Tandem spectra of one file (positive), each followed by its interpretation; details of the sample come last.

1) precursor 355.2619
strong (>30%): 355.262 [C24H35O2+ precursor]
medium (5-30%): 119.086 [C9H11+] 133.099 135.117 [C10H15+] 145.102 [C11H13+] 159.116 [C12H15+] 161.132 [C12H17+] 171.117 [C13H15+] 187.146 [C14H19+] 199.148 [C15H19+] 211.147 [C16H19+] 213.163 [C16H21+] 247.167 [C16H23O2+]
weak (<5%): 147.115 157.102 259.162 261.186 [C17H25O2+ loss of C7H10] 353.234
Result: The ion is C24H35O2+. Class: Steroids and steroid derivatives. Possibly formed in the source. Confidence 1.00. Eluted at 5.7 min.

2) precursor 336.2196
strong (>30%): 126.022 [C2H8NO3S+]
medium (5-30%): 336.219 [C16H34NO4S+ precursor]
weak (<5%): 81.070 85.102 [C6H13+] 127.026 128.020 135.120 183.177 193.119 211.206 [C14H27O+] 212.194 229.158 298.215 307.155 316.126 319.226 321.256 326.900
Result: Likely formula C16H33NO4S ([M+H]+, ion C16H34NO4S+). Class: Fatty Acyls. Confidence 0.98. Eluted at 6.8 min.
Structure candidates for C16H33NO4S [M+H]+, most likely first: N-tetradecanoyl-taurine, CCCCCCCCCCCCCC(=O)NCCS(=O)(=O)O, p=38%; other, p=62%

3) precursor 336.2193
strong (>30%): 126.022 [C2H8NO3S+]
medium (5-30%): 211.205 [C14H27O+] 336.222 [C16H34NO4S+ precursor]
weak (<5%): 81.073 95.086 [C7H11+] 113.130 137.130 163.078 [C7H15O2S+] 165.055 238.257 273.184 289.215 292.194 308.161 313.696 317.226 321.242 334.279
Result: Likely formula C16H33NO4S ([M+H]+, ion C16H34NO4S+). Class: Fatty Acyls. Confidence 0.97. Eluted at 6.9 min.
Structure candidates for C16H33NO4S [M+H]+, most likely first: N-tetradecanoyl-taurine, CCCCCCCCCCCCCC(=O)NCCS(=O)(=O)O, p=41%; other, p=59%

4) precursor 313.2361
strong (>30%): 277.215 [C18H29O2+ loss of 2 H2O] 295.225 [C18H31O3+ loss of H2O] 313.235 [C18H33O4+ precursor]
medium (5-30%): 85.064 [C5H9O+] 99.081 [C6H11O+] 100.084 121.101 [C9H13+] 127.109 131.085 [C10H11+] 135.114 141.127 [C9H17O+] 169.123 [C10H17O2+] 179.102 179.140 229.193 [C17H25+ loss of CH8O4] 270.103 275.199 293.211
Result: The ion is C18H33O4+. Confidence 0.98. Eluted at 5.4 min.
Structure candidates for C18H32O4 [M+H]+, most likely first: 9,10-Dioxo-octadecanoic acid, CCCCCCCCC(=O)C(=O)CCCCCCCC(=O)O, p=5%; other, p=95%

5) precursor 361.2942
strong (>30%): 279.230 [C18H31O2+ loss of C2H10O3] 280.238 307.260 [C20H35O2+ loss of 3 H2O] 325.274 [C20H37O3+ loss of 2 H2O] 326.278
medium (5-30%): 95.087 113.095 [C7H13O+] 121.101 [C9H13+] 133.100 [C10H13+] 135.118 137.135 147.118 149.131 195.136 261.222 [C18H29O+] 308.263 343.287 361.298 [C20H41O5+ precursor]
Result: Likely formula C20H40O5 ([M+H]+, ion C20H41O5+). Class: Fatty Acyls. Confidence 0.96. Eluted at 6.6 min.

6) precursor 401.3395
strong (>30%): 383.332 [C27H43O+ loss of H2O] 401.338 [C27H45O2+ precursor]
medium (5-30%): 93.070 [C7H9+] 95.085 [C7H11+] 149.127 161.132 [C12H17+] 166.130 189.162 [C14H21+] 229.193 [C17H25+] 247.167 [C16H23O2+] 247.201 255.216 256.217 268.730 285.218 365.326 384.341 399.213
Result: The ion is C27H45O2+. Class: Steroids and steroid derivatives. Confidence 1.00. Eluted at 6.4 min.
Structure candidates for C27H44O2 [M+H]+, most likely first: alfacalcidol, C=C1C(=CC=C2CCCC3(C)C2CCC3C(C)CCCC(C)C)CC(O)CC1O, p=33%; cholesta-5,7-dien-3beta,25-diol, CC(CCCC(C)(C)O)C1CCC2C3=CC=C4CC(O)CCC4(C)C3CCC21C, p=11%; 3beta-hydroxy-5-cholesten-26-al, CC(C=O)CCCC(C)C1CCC2C3CC=C4CC(O)CCC4(C)C3CCC12C, p=7%; 25-epoxycholesterol, CC(CCC1OC1(C)C)C1CCC2C3CC=C4CC(O)CCC4(C)C3CCC12C, p=3%; other, p=46%

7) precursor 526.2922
strong (>30%): 385.273 [C25H37O3+] 526.291 [C27H45NO7P+ precursor]
medium (5-30%): 386.277 481.229 508.280 [C27H43NO6P+ loss of H2O] 509.281 524.275
weak (<5%): 95.084 [C7H11+] 133.100 [C10H13+] 159.114 173.022 198.049 307.267 311.236 354.276 355.284 [C21H39O4+] 482.232 523.346
Result: lysophosphatidylethanolamine; LPE 22:6; C27H44NO7P; [M+H]+. Eluted at 7.2 min.

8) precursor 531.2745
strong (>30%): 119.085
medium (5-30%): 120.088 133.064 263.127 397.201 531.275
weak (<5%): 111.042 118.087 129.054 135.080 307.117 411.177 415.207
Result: Unknown. Eluted at 6.5 min.

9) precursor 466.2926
strong (>30%): 325.273 [C20H37O3+] 466.290 [C22H45NO7P+ precursor]
medium (5-30%): 294.281 [C19H36NO+] 326.279 381.232 405.238 [C20H38O6P+ loss of C2H7NO] 445.194 448.280 [C22H43NO6P+ loss of H2O]
weak (<5%): 81.070 [C6H9+] 95.086 [C7H11+] 198.052 209.116 237.148 251.231 295.288 353.204 449.287 463.345
Result: Fragments are those of a lysophosphatidylethanolamine. Mass fits LPE 17:1, C22H44NO7P, as [M+H]+. Eluted at 7.2 min.

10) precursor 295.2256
strong (>30%): 179.146 277.215 [C18H29O2+ loss of H2O] 278.217
medium (5-30%): 95.085 [C7H11+] 99.081 [C6H11O+] 119.084 [C9H11+] 125.092 131.086 [C10H11+] 135.116 [C10H15+] 136.929 141.094 147.117 [C11H15+] 151.110 161.133 [C12H17+] 231.108 277.121 292.181 295.230
Result: The ion is C18H31O3+. Confidence 1.00. Eluted at 7.8 min.

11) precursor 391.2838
strong (>30%): 355.262 [C24H35O2+ loss of 2 H2O] 373.275 [C24H37O3+ loss of H2O]
medium (5-30%): 119.086 [C9H11+] 131.085 [C10H11+] 147.117 [C11H15+] 159.117 [C12H15+] 161.132 [C12H17+] 171.116 [C13H15+] 207.136 213.162 [C16H21+] 231.172 247.167 337.247 356.267 371.256 374.276 389.266 391.282 [C24H39O4+ precursor]
Result: The ion is C24H39O4+. Class: Steroids and steroid derivatives. Confidence 1.00. Eluted at 5.7 min.

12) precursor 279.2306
strong (>30%): 279.231 [C18H31O2+ precursor]
medium (5-30%): 81.069 [C6H9+] 95.086 [C7H11+] 109.100 [C8H13+] 123.116 [C9H15+] 137.131 [C10H17+] 195.138 [C12H19O2+ loss of C6H12] 209.154 [C13H21O2+ loss of C5H10]
weak (<5%): 82.074 135.116 [C10H15+] 145.099 147.116 [C11H15+] 149.130 151.149 179.140 191.142 [C13H19O+ loss of C5H12O] 223.170 [C14H23O2+ loss of C4H8] 261.226
Result: The ion is C18H31O2+. Class: Fatty Acyls. Confidence 1.00. Eluted at 5.8 min.

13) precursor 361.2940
strong (>30%): 279.230 [C18H31O2+ loss of C2H10O3] 307.260 [C20H35O2+ loss of 3 H2O] 325.271 [C20H37O3+ loss of 2 H2O]
medium (5-30%): 81.071 [C6H9+] 109.102 [C8H13+] 113.096 [C7H13O+] 123.118 [C9H15+] 133.101 [C10H13+] 149.132 [C11H17+] 159.117 [C12H15+] 161.131 165.127 [C11H17O+] 241.179 261.219 [C18H29O+] 280.233 308.265 326.275 343.284 [C20H39O4+ loss of H2O]
Result: Likely formula C20H40O5 ([M+H]+, ion C20H41O5+). Class: Fatty Acyls. Confidence 0.96. Eluted at 6.6 min.

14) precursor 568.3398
strong (>30%): 104.107 [C5H14NO+] 184.073 [C5H15NO4P+] 568.338 [C30H51NO7P+ precursor]
medium (5-30%): 86.097 [C5H12N+] 124.999 [C2H6O4P+] 507.250 566.319
weak (<5%): 166.061 185.075 258.110 385.265 508.257 550.328 [C30H49NO6P+ loss of H2O] 551.332 565.328
Result: Fragments are those of a lysophosphatidylcholine. Mass fits LPC 22:6, C30H50NO7P, as [M+H]+. Eluted at 7.3 min.

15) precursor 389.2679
strong (>30%): 353.245 [C24H33O2+ loss of 2 H2O] 371.258 [C24H35O3+ loss of H2O] 389.268 [C24H37O4+ precursor]
medium (5-30%): 121.103 131.087 133.100 [C10H13+] 157.101 [C12H13+] 215.145 335.234 [C24H31O+ loss of 3 H2O] 337.236 [C20H33O4+ loss of C4H4] 343.262 [C23H35O2+ loss of CH2O2] 351.228 354.245 355.253 357.276 372.263 373.275
weak (<5%): 207.136
Result: The ion is C24H37O4+. Class: Steroids and steroid derivatives. Possibly formed in the source. Confidence 1.00. Eluted at 5.6 min.

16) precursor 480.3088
strong (>30%): 339.288 [C21H39O3+]
medium (5-30%): 340.292 480.309 [C23H47NO7P+ precursor]
Result: LPE 18:1, C23H46NO7P, [M+H]+; lysophosphatidylethanolamine by its class-specific fragments. Eluted at 7.6 min.

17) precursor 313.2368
strong (>30%): 277.216 [C18H29O2+ loss of 2 H2O] 295.225 [C18H31O3+ loss of H2O] 313.238 [C18H33O4+ precursor]
medium (5-30%): 123.116 [C9H15+] 141.127 [C9H17O+] 153.126 [C10H17O+] 155.113 165.129 169.122 [C10H17O2+] 179.144 181.120 189.110 211.131 [C12H19O3+] 278.159 278.214 293.213 296.224 311.224
Result: The ion is C18H33O4+. Class: Fatty Acyls. Confidence 0.99. Eluted at 5.4 min.

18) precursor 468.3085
strong (>30%): 313.274 [C19H37O3+] 327.290 [C20H39O3+] 468.309 [C22H47NO7P+ precursor]
medium (5-30%): 95.086 [C7H11+] 314.286 426.196 450.301
weak (<5%): 76.078 133.105 157.107 189.126 [C13H17O+] 230.071 334.283 435.301 451.309 453.378 465.309 466.424
Result: Level 3: LPE 17:0 | C22H46NO7P | [M+H]+. Eluted at 7.6 min.

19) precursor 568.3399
strong (>30%): 184.072 [C5H15NO4P+] 568.339 [C30H51NO7P+ precursor]
medium (5-30%): 124.999 [C2H6O4P+] 146.981 185.075 566.322
weak (<5%): 86.097 507.246
Result: The ion is C30H51NO7P+. Class: Glycerophospholipids. Confidence 0.99. Eluted at 7.2 min.

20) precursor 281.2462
strong (>30%): 97.101 [C7H13+] 245.225 [C18H29+ loss of 2 H2O] 263.236 [C18H31O+ loss of H2O] 271.126
medium (5-30%): 83.087 109.102 111.116 [C8H15+] 119.085 [C9H11+] 136.930 151.112 [C10H15O+] 172.952 179.140 228.978 264.244 268.145 269.147 270.171 281.246 [C18H33O2+ precursor]
Result: The ion is C18H33O2+. Confidence 1.00. Eluted at 7.9 min.

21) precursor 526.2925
strong (>30%): 385.273 [C25H37O3+] 526.291 [C27H45NO7P+ precursor]
medium (5-30%): 386.279 [C21H41NO3P+] 508.281 [C27H43NO6P+ loss of H2O] 509.283 523.346 524.272
weak (<5%): 131.084 [C10H11+] 142.026 [C2H9NO4P+] 184.072 198.056 216.065 [C12H10NO3+] 219.136 [C14H19O2+] 307.264 [C20H35O2+] 311.236 354.277 481.234 [C25H38O7P+ loss of C2H7N] 524.360
Result: Lipid: LPE 22:6 (C27H44NO7P, [M+H]+). Double-bond position and branching are not determined. Eluted at 7.3 min.

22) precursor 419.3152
strong (>30%): 337.257 383.296 [C26H39O2+ loss of 2 H2O] 401.304 [C26H41O3+ loss of H2O]
medium (5-30%): 119.088 135.116 [C10H15+] 145.101 [C11H13+] 151.113 159.118 171.186 173.131 [C13H17+] 175.148 [C13H19+] 177.129 201.150 239.176 249.183 [C16H25O2+] 319.239 [C24H31+] 384.301 417.227
Result: The ion is C26H43O4+. Class: Steroids and steroid derivatives. Confidence 0.97. Eluted at 6.6 min.

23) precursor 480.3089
strong (>30%): 339.289 [C21H39O3+] 480.309 [C23H47NO7P+ precursor]
medium (5-30%): 308.295 [C20H38NO+] 340.292 462.297 [C23H45NO6P+ loss of H2O]
weak (<5%): 155.011 216.063 [C5H15NO6P+] 341.295 419.254 [C21H40O6P+ loss of C2H7NO] 463.301
Result: lysophosphatidylethanolamine; LPE 18:1; C23H46NO7P; [M+H]+. Eluted at 7.7 min.

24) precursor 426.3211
strong (>30%): 355.262 [C24H35O2+ loss of H9NO3] 373.273 [C24H37O3+ loss of 2 H2O + NH3]
medium (5-30%): 147.116 [C11H15+] 161.132 [C12H17+] 213.162 [C16H21+] 245.152 247.168 259.169 356.266 374.277 391.285 [C24H39O4+ loss of H2O + NH3] 426.319 [C24H44NO5+ precursor]
weak (<5%): 133.104 145.100 [C11H13+] 159.116 [C12H15+] 211.147 261.185 389.269
Result: Formula C24H40O5, ion [M+NH4]+. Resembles cholic acid (CC(CCC(=O)O)C1CCC2C3C(O)CC4CC(O)CCC4(C)C3CC(O)C12C) but not peak for peak; possibly an isomer. Compound class: Steroids and steroid derivatives. Eluted at 5.6 min.

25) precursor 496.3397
strong (>30%): 184.073 [C5H15NO4P+] 496.339 [C24H51NO7P+ precursor]
medium (5-30%): 104.107 [C5H14NO+] 125.000 [C2H6O4P+] 325.273 [C20H37O3+] 339.289 [C21H39O3+] 340.289 494.321
weak (<5%): 86.096 105.111 156.041 [C3H11NO4P+] 159.091 185.075 258.107 313.274 [C19H37O3+] 461.336 478.326 [C24H49NO6P+ loss of H2O] 479.337
Result: Level 3: LPC 16:0 | C24H50NO7P | [M+H]+. Eluted at 7.7 min.

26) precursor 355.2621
strong (>30%): 355.262 [C24H35O2+ precursor]
weak (<5%): 131.086 [C10H11+] 145.100 [C11H13+] 147.115 159.117 [C12H15+] 160.119 173.131 [C13H17+] 211.146 [C16H19+] 213.163 [C16H21+] 215.179 [C16H23+] 227.178 [C17H23+] 239.178 [C18H23+] 245.152 [C16H21O2+] 247.169 [C16H23O2+] 259.172 261.183 [C17H25O2+ loss of C7H10] 273.184 [C18H25O2+ loss of C6H10] 353.230
Result: The ion is C24H35O2+. Class: Steroids and steroid derivatives. Possibly formed in the source. Confidence 1.00. Eluted at 5.7 min.

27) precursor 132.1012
strong (>30%): 86.097 [C5H12N+ loss of CH2O2] 132.101 [C6H14NO2+ precursor]
medium (5-30%): 113.963 123.022
Result: Likely formula C6H13NO2 ([M+H]+, ion C6H14NO2+). Class: Carboxylic acids and derivatives. Confidence 0.98. Eluted at 6.1 min.
Structure candidates for C6H13NO2 [M+H]+, most likely first: Isoleucine, CCC(C)C(N)C(=O)O, p=30%; Leucine, CC(C)CC(N)C(=O)O, p=4%; other, p=66%

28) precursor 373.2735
strong (>30%): 355.264 [C24H35O2+ loss of H2O] 373.272 [C24H37O3+ precursor]
medium (5-30%): 131.085 [C10H11+] 135.116 [C10H15+] 147.116 [C11H15+] 157.097 159.116 [C12H15+] 161.131 175.144 199.147 [C15H19+] 227.176 239.183 247.169 [C16H23O2+] 273.184 [C18H25O2+] 337.254 356.268 357.307 371.255
Result: The ion is C24H37O3+. Class: Steroids and steroid derivatives. Confidence 1.00. Eluted at 5.7 min.

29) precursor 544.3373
strong (>30%): 104.107 [C5H14NO+] 485.262 [C23H43NaO7P+ loss of C3H9N] 544.336 [C26H52NNaO7P+ precursor]
medium (5-30%): 86.098 146.981 [C2H5NaO4P+] 184.073 339.288 486.265 541.329 541.833
weak (<5%): 105.110 340.293 487.270 504.349 522.356 542.330
Result: Likely formula C26H52NO7P ([M+Na]+, ion C26H52NNaO7P+). Class: Glycerophospholipids. Confidence 0.98. Eluted at 7.8 min.

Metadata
Source: Mus musculus
Mass spectrometer: maXis
Preparation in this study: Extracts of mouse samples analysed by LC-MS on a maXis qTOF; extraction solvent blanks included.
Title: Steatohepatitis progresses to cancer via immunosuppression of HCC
